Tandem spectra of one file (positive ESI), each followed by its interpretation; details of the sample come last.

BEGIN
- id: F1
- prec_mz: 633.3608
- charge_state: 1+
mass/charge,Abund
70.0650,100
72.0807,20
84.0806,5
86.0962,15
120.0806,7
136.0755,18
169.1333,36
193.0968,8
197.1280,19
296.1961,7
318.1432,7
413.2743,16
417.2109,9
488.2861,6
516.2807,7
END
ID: Ion C31H49N6O8+, likely [M+H]+ of C31H48N6O8; structure open. Class: Polypeptides. Estimated probability 0.94. RT = 4.4 min.
Ranked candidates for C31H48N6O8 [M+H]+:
- 22% CC(C)C(NC(=O)C(NC(=O)C(NC(=O)C1CCCN1C(=O)C(Cc1ccc(O)cc1)NC(=O)CN)C(C)C)C(C)C)C(=O)O (in silico)
- 78% none of these
Fragment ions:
- 70.0650 = C4H8N+
- 72.0807 = C4H10N+
- 84.0806 = C5H10N+
- 86.0962 = C5H12N+
- 120.0806 = C8H10N+
- 136.0755 = C8H10NO+
- 169.1333 = C9H17N2O+
- 193.0968 = C10H13N2O2+
- 197.1280 = C10H17N2O2+
- 296.1961 = C15H26N3O3+
- 413.2743 = C20H37N4O5+
- 417.2109 = C21H29N4O5+
- 488.2861 = C25H38N5O5+
- 516.2807 = C26H38N5O6+

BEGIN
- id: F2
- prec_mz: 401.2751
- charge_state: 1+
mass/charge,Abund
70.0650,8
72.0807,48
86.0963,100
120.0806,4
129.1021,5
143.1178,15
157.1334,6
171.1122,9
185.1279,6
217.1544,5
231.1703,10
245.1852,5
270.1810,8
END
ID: Ion C19H37N4O5+, likely [M+H]+ of C19H36N4O5; structure open. Class: Polypeptides. Estimated probability 0.99. RT = 4.4 min.
Fragment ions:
- 70.0650 = C4H8N+
- 72.0807 = C4H10N+
- 86.0963 = C5H12N+
- 120.0806 = C8H10N+
- 129.1021 = C6H13N2O+
- 143.1178 = C7H15N2O+
- 157.1334 = C8H17N2O+
- 171.1122 = C8H15N2O2+
- 185.1279 = C9H17N2O2+
- 217.1544 = C10H21N2O3+
- 231.1703 = C11H23N2O3+
- 245.1852 = C12H25N2O3+
- 270.1810 = C13H24N3O3+

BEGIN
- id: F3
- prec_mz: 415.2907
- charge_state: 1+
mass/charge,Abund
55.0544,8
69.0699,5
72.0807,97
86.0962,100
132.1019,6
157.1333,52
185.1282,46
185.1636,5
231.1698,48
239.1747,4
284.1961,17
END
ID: Ion C20H39N4O5+, likely [M+H]+ of C20H38N4O5; structure open. Class: Polypeptides. Estimated probability 1.00. RT = 4.4 min.
Ranked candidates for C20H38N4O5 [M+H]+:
- 7% CCC(C)C(NC(=O)C(NC(=O)C(NC(=O)C(C)N)C(C)CC)C(C)C)C(=O)O (in silico)
- 3% CCC(C)C(NC(=O)C(C)N)C(=O)NC(C(=O)NC(CC(C)C)C(=O)O)C(C)C (in silico)
- 90% none of these
Fragment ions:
- 55.0544 = C4H7+
- 69.0699 = C5H9+
- 72.0807 = C4H10N+
- 86.0962 = C5H12N+
- 132.1019 = C6H14NO2+
- 157.1333 = C8H17N2O+
- 185.1282 = C9H17N2O2+
- 231.1698 = C11H23N2O3+
- 239.1747 = C13H23N2O2+
- 284.1961 = C14H26N3O3+

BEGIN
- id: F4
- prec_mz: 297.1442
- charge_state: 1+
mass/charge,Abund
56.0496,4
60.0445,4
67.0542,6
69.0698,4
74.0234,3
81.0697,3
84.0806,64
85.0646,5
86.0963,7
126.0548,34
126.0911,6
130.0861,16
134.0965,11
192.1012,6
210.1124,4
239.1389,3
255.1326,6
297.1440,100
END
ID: Ion C14H21N2O5+, likely [M+H]+ of C14H20N2O5; structure open. Class: Carboxylic acids and derivatives. Estimated probability 0.94. RT = 4.4 min.
Ranked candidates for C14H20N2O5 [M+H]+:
- 10% CC(=O)NC(CCCCn1cc(O)c(=O)cc1C)C(=O)O (in silico)
- 7% CC(=O)NC(CCCCn1ccc(=O)c(O)c1C)C(=O)O (in silico)
- 83% none of these
Fragment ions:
- 56.0496 = C3H6N+
- 60.0445 = C2H6NO+
- 67.0542 = C5H7+
- 69.0698 = C5H9+
- 74.0234 = C2H4NO2+
- 81.0697 = C6H9+
- 84.0806 = C5H10N+
- 85.0646 = C5H9O+
- 86.0963 = C5H12N+
- 126.0548 = C6H8NO2+
- 126.0911 = C7H12NO+
- 130.0861 = C6H12NO2+
- 134.0965 = C9H12N+
- 192.1012 = C11H14NO2+
- 210.1124 = C11H16NO3+ loss of C3H5NO2
- 239.1389 = C12H19N2O3+ loss of C2H2O2
- 255.1326 = C12H19N2O4+ loss of C2H2O
- 297.1440 = C14H21N2O5+ (precursor)

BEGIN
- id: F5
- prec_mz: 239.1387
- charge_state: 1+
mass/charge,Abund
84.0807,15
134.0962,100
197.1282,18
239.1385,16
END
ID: Ion C12H19N2O3+, likely [M+H]+ of C12H18N2O3; structure open. Class: Carboxylic acids and derivatives. Estimated probability 0.99. RT = 4.4 min.
Ranked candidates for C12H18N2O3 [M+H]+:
- 20% CC(=O)NC(CCCCn1cccc1)C(=O)O (in silico)
- 80% none of these
Fragment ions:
- 84.0807 = C5H10N+
- 134.0962 = C9H12N+
- 197.1282 = C10H17N2O2+ loss of C2H2O
- 239.1385 = C12H19N2O3+ (precursor)

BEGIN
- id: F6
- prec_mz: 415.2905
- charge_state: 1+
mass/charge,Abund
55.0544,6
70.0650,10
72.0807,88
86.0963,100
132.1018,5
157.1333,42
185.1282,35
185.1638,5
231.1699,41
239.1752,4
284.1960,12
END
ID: Ion C20H39N4O5+, likely [M+H]+ of C20H38N4O5; structure open. Estimated probability 1.00. RT = 4.5 min.
Ranked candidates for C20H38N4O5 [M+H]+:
- 7% CCC(C)C(NC(=O)C(NC(=O)C(NC(=O)C(C)N)C(C)CC)C(C)C)C(=O)O (in silico)
- 3% CCC(C)C(NC(=O)C(C)N)C(=O)NC(C(=O)NC(CC(C)C)C(=O)O)C(C)C (in silico)
- 90% none of these
Fragment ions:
- 55.0544 = C4H7+
- 70.0650 = C4H8N+
- 72.0807 = C4H10N+
- 86.0963 = C5H12N+
- 132.1018 = C6H14NO2+
- 157.1333 = C8H17N2O+
- 185.1282 = C9H17N2O2+
- 185.1638 = C10H21N2O+
- 231.1699 = C11H23N2O3+
- 239.1752 = C13H23N2O2+
- 284.1960 = C14H26N3O3+

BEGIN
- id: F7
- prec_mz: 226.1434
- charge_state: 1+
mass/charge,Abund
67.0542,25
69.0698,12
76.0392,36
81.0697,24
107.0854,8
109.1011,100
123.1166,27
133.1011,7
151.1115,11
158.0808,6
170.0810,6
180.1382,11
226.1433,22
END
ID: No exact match. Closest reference: 3-hydroxy-4-decenoic acid, CCCCCC=CC(O)CC(=O)O ([M+H-H2O]+ 169.1223), shifted by +57.0215 (+C2H3NO). Ion formula C12H20NO3+. The formula is firmer than the structure. RT = 4.5 min.
Fragment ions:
- 67.0542 = C5H7+
- 69.0698 = C5H9+
- 81.0697 = C6H9+
- 107.0854 = C8H11+
- 109.1011 = C8H13+
- 123.1166 = C9H15+
- 133.1011 = C10H13+ loss of C2H7NO3
- 151.1115 = C10H15O+ loss of C2H5NO2
- 158.0808 = C7H12NO3+ loss of C5H8
- 170.0810 = C8H12NO3+ loss of C4H8
- 180.1382 = C11H18NO+ loss of CH2O2
- 226.1433 = C12H20NO3+ (precursor)

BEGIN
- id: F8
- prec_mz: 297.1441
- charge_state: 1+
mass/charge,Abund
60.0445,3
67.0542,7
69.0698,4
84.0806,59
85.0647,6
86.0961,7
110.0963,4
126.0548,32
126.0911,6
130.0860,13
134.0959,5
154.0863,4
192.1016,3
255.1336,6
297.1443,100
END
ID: Ion C14H21N2O5+, likely [M+H]+ of C14H20N2O5; structure open. Class: Carboxylic acids and derivatives. Estimated probability 0.95. RT = 4.5 min.
Ranked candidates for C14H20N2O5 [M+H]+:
- 10% CC(=O)NC(CCCCn1cc(O)c(=O)cc1C)C(=O)O (in silico)
- 7% CC(=O)NC(CCCCn1ccc(=O)c(O)c1C)C(=O)O (in silico)
- 83% none of these
Fragment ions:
- 60.0445 = C2H6NO+
- 67.0542 = C5H7+
- 69.0698 = C5H9+
- 84.0806 = C5H10N+
- 85.0647 = C5H9O+
- 86.0961 = C5H12N+
- 110.0963 = C7H12N+
- 126.0548 = C6H8NO2+
- 126.0911 = C7H12NO+
- 130.0860 = C6H12NO2+
- 134.0959 = C9H12N+
- 154.0863 = C8H12NO2+
- 192.1016 = C11H14NO2+
- 255.1336 = C12H19N2O4+ loss of C2H2O
- 297.1443 = C14H21N2O5+ (precursor)

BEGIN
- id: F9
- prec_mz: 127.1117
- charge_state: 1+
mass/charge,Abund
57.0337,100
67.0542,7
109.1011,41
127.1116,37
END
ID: Ion C8H15O+, likely [M+H]+ of C8H14O; structure open. Class: Organooxygen compounds. Estimated probability 0.87. RT = 4.5 min.
Ranked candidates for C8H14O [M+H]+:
- 48% octenal, CCCCCC=CC=O
- 7% oct-6-en-3-one, CC=CCCC(=O)CC
- 3% 5-methylhept-2-enal, CCC(C)CC=CC=O
- 42% none of these
Fragment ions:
- 57.0337 = C3H5O+ loss of C5H10
- 67.0542 = C5H7+ loss of C3H8O
- 109.1011 = C8H13+ loss of H2O
- 127.1116 = C8H15O+ (precursor)

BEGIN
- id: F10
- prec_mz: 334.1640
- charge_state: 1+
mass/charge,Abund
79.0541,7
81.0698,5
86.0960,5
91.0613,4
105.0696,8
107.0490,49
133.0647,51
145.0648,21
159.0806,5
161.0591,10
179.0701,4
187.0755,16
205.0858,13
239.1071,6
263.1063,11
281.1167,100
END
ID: Ion C18H24NO5+, likely [M+NH4]+ of C18H20O5; structure open. Estimated probability 0.98. RT = 4.5 min.
Fragment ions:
- 79.0541 = C6H7+
- 81.0698 = C6H9+
- 105.0696 = C8H9+
- 107.0490 = C7H7O+
- 133.0647 = C9H9O+
- 145.0648 = C10H9O+
- 159.0806 = C11H11O+
- 161.0591 = C10H9O2+
- 179.0701 = C10H11O3+
- 187.0755 = C12H11O2+
- 205.0858 = C12H13O3+
- 239.1071 = C16H15O2+ loss of C2H9NO3
- 263.1063 = C18H15O2+ loss of H9NO3
- 281.1167 = C18H17O3+ loss of 2 H2O + NH3

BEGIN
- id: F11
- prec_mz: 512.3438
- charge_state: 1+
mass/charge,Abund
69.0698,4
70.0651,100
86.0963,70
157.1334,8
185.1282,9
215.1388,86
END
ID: Ion C25H46N5O6+, likely [M+H]+ of C25H45N5O6; structure open. Class: Polypeptides. Estimated probability 0.99. RT = 4.5 min.
Fragment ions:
- 69.0698 = C5H9+
- 70.0651 = C4H8N+
- 86.0963 = C5H12N+
- 157.1334 = C8H17N2O+
- 185.1282 = C9H17N2O2+
- 215.1388 = C10H19N2O3+

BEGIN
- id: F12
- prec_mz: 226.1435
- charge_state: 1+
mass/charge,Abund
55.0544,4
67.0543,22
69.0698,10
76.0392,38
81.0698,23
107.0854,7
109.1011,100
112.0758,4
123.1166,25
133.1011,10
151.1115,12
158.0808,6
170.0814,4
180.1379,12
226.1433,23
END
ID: Ion formula C12H20NO3+; adduct and structure open. Class: Carboxylic acids and derivatives. Estimated probability 1.00. RT = 4.5 min.
Fragment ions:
- 55.0544 = C4H7+
- 67.0543 = C5H7+
- 69.0698 = C5H9+
- 76.0392 = C2H6NO2+
- 81.0698 = C6H9+
- 107.0854 = C8H11+
- 109.1011 = C8H13+
- 112.0758 = C6H10NO+
- 123.1166 = C9H15+
- 133.1011 = C10H13+ loss of C2H7NO3
- 151.1115 = C10H15O+ loss of C2H5NO2
- 158.0808 = C7H12NO3+ loss of C5H8
- 170.0814 = C8H12NO3+ loss of C4H8
- 180.1379 = C11H18NO+ loss of CH2O2
- 226.1433 = C12H20NO3+ (precursor)

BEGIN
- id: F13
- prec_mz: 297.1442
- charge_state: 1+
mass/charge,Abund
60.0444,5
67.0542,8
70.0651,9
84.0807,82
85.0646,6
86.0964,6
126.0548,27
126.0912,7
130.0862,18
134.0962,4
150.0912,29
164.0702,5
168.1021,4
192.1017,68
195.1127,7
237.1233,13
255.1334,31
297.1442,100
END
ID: Ion C14H21N2O5+, likely [M+H]+ of C14H20N2O5; structure open. Class: Carboxylic acids and derivatives. Estimated probability 0.93. RT = 4.6 min.
Fragment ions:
- 60.0444 = C2H6NO+
- 67.0542 = C5H7+
- 70.0651 = C4H8N+
- 84.0807 = C5H10N+
- 85.0646 = C5H9O+
- 86.0964 = C5H12N+
- 126.0548 = C6H8NO2+
- 126.0912 = C7H12NO+
- 130.0862 = C6H12NO2+
- 134.0962 = C9H12N+
- 150.0912 = C9H12NO+
- 164.0702 = C9H10NO2+
- 168.1021 = C9H14NO2+
- 192.1017 = C11H14NO2+
- 195.1127 = C10H15N2O2+
- 237.1233 = C12H17N2O3+ loss of C2H4O2
- 255.1334 = C12H19N2O4+ loss of C2H2O
- 297.1442 = C14H21N2O5+ (precursor)

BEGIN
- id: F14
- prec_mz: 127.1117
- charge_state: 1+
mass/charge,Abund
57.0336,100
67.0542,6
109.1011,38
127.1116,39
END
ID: Ion C8H15O+, likely [M+H]+ of C8H14O; structure open. Estimated probability 0.87. RT = 4.6 min.
Ranked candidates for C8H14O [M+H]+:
- 48% octenal, CCCCCC=CC=O
- 7% oct-6-en-3-one, CC=CCCC(=O)CC
- 3% 5-methylhept-2-enal, CCC(C)CC=CC=O
- 42% none of these
Fragment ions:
- 57.0336 = C3H5O+ loss of C5H10
- 67.0542 = C5H7+ loss of C3H8O
- 109.1011 = C8H13+ loss of H2O
- 127.1116 = C8H15O+ (precursor)

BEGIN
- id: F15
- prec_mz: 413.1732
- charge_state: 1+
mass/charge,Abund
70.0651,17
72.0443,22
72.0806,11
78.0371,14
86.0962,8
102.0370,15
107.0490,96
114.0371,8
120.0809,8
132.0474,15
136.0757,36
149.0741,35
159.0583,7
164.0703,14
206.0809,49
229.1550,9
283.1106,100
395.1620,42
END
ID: Ion C19H29N2O6S+, likely [M+H]+ of C19H28N2O6S; structure open. Class: Carboxylic acids and derivatives. Estimated probability 1.00. RT = 4.6 min.
Ranked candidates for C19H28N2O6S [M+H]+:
- 18% CC(C)(CO)C(O)C(=O)NCCC(=O)NCCSC(=O)Cc1ccc(O)cc1 (in silico)
- 82% none of these
Fragment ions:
- 70.0651 = C4H8N+
- 72.0443 = C3H6NO+
- 72.0806 = C4H10N+
- 78.0371 = C2H8NS+
- 86.0962 = C5H12N+
- 102.0370 = C4H8NS+
- 107.0490 = C7H7O+
- 114.0371 = C5H8NS+
- 120.0809 = C8H10N+
- 132.0474 = C5H10NOS+
- 136.0757 = C8H10NO+
- 149.0741 = C5H13N2OS+
- 159.0583 = C6H11N2OS+
- 164.0703 = C9H10NO2+
- 206.0809 = C11H12NO3+
- 229.1550 = C11H21N2O3+
- 283.1106 = C13H19N2O3S+
- 395.1620 = C19H27N2O5S+ loss of H2O

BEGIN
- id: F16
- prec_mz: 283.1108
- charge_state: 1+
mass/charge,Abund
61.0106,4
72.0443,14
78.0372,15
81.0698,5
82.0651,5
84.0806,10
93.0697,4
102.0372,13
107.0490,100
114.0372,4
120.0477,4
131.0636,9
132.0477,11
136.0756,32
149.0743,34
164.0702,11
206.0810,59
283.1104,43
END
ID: Ion C13H19N2O3S+, likely [M+H]+ of C13H18N2O3S; structure open. Estimated probability 0.98. RT = 4.6 min.
Ranked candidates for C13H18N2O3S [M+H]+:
- 12% O=C(CCN=C(O)Cc1ccc(O)cc1)NCCS (in silico)
- 88% none of these
Fragment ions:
- 61.0106 = C2H5S+
- 72.0443 = C3H6NO+
- 78.0372 = C2H8NS+
- 81.0698 = C6H9+
- 82.0651 = C5H8N+
- 84.0806 = C5H10N+
- 93.0697 = C7H9+
- 102.0372 = C4H8NS+
- 107.0490 = C7H7O+
- 114.0372 = C5H8NS+
- 120.0477 = C4H10NOS+
- 131.0636 = C5H11N2S+
- 132.0477 = C5H10NOS+
- 136.0756 = C8H10NO+
- 149.0743 = C5H13N2OS+
- 164.0702 = C9H10NO2+
- 206.0810 = C11H12NO3+ loss of C2H7NS
- 283.1104 = C13H19N2O3S+ (precursor)

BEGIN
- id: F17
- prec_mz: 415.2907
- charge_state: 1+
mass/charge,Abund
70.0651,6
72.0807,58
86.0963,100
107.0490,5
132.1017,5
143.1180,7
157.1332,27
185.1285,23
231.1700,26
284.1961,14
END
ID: Ion C20H39N4O5+, likely [M+H]+ of C20H38N4O5; structure open. Estimated probability 0.99. RT = 4.6 min.
Ranked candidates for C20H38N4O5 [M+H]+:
- 7% CCC(C)C(NC(=O)C(NC(=O)C(NC(=O)C(C)N)C(C)CC)C(C)C)C(=O)O (in silico)
- 3% CCC(C)C(NC(=O)C(C)N)C(=O)NC(C(=O)NC(CC(C)C)C(=O)O)C(C)C (in silico)
- 90% none of these
Fragment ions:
- 70.0651 = C4H8N+
- 72.0807 = C4H10N+
- 86.0963 = C5H12N+
- 107.0490 = C7H7O+
- 132.1017 = C6H14NO2+
- 143.1180 = C7H15N2O+
- 157.1332 = C8H17N2O+
- 185.1285 = C9H17N2O2+
- 231.1700 = C11H23N2O3+
- 284.1961 = C14H26N3O3+

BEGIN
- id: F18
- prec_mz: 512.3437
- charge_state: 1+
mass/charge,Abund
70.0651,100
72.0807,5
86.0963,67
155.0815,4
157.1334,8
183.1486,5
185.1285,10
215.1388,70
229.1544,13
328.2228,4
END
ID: Ion C25H46N5O6+, likely [M+H]+ of C25H45N5O6; structure open. Class: Polypeptides. Estimated probability 0.99. RT = 4.6 min.
Fragment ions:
- 70.0651 = C4H8N+
- 72.0807 = C4H10N+
- 86.0963 = C5H12N+
- 155.0815 = C7H11N2O2+
- 157.1334 = C8H17N2O+
- 183.1486 = C10H19N2O+
- 185.1285 = C9H17N2O2+
- 215.1388 = C10H19N2O3+
- 229.1544 = C11H21N2O3+
- 328.2228 = C16H30N3O4+

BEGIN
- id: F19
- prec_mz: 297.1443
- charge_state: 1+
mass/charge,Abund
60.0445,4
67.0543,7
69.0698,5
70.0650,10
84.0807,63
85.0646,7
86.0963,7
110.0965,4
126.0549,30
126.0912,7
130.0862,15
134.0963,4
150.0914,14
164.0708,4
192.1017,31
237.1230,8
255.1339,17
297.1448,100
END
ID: Ion C14H21N2O5+, likely [M+H]+ of C14H20N2O5; structure open. Class: Carboxylic acids and derivatives. Estimated probability 0.93. RT = 4.6 min.
Ranked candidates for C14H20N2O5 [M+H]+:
- 10% CC(=O)NC(CCCCn1cc(O)c(=O)cc1C)C(=O)O (in silico)
- 7% CC(=O)NC(CCCCn1ccc(=O)c(O)c1C)C(=O)O (in silico)
- 83% none of these
Fragment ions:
- 60.0445 = C2H6NO+
- 67.0543 = C5H7+
- 69.0698 = C5H9+
- 70.0650 = C4H8N+
- 84.0807 = C5H10N+
- 85.0646 = C5H9O+
- 86.0963 = C5H12N+
- 110.0965 = C7H12N+
- 126.0549 = C6H8NO2+
- 126.0912 = C7H12NO+
- 130.0862 = C6H12NO2+
- 134.0963 = C9H12N+
- 150.0914 = C9H12NO+
- 164.0708 = C9H10NO2+
- 192.1017 = C11H14NO2+
- 237.1230 = C12H17N2O3+ loss of C2H4O2
- 255.1339 = C12H19N2O4+ loss of C2H2O
- 297.1448 = C14H21N2O5+ (precursor)

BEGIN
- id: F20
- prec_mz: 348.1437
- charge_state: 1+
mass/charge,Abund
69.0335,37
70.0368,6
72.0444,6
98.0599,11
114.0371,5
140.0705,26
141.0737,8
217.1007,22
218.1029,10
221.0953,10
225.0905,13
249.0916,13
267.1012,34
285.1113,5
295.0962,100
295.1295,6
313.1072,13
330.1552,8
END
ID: Ion formula C18H22NO6+; adduct and structure open. Estimated probability 0.99. RT = 4.6 min.
Fragment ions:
- 69.0335 = C4H5O+
- 217.1007 = C17H13+
- 221.0953 = C16H13O+
- 225.0905 = C15H13O2+
- 249.0916 = C17H13O2+ loss of CH9NO4
- 267.1012 = C17H15O3+ loss of CH7NO3
- 285.1113 = C17H17O4+ loss of CH5NO2
- 295.0962 = C18H15O4+ loss of 2 H2O + NH3
- 313.1072 = C18H17O5+ loss of H2O + NH3

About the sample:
Organism or sample type: Mus musculus
Mass spectrometer: Q Exactive
Sample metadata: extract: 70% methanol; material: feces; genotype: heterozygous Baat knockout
Project: BAAT knockout mouse metabolome
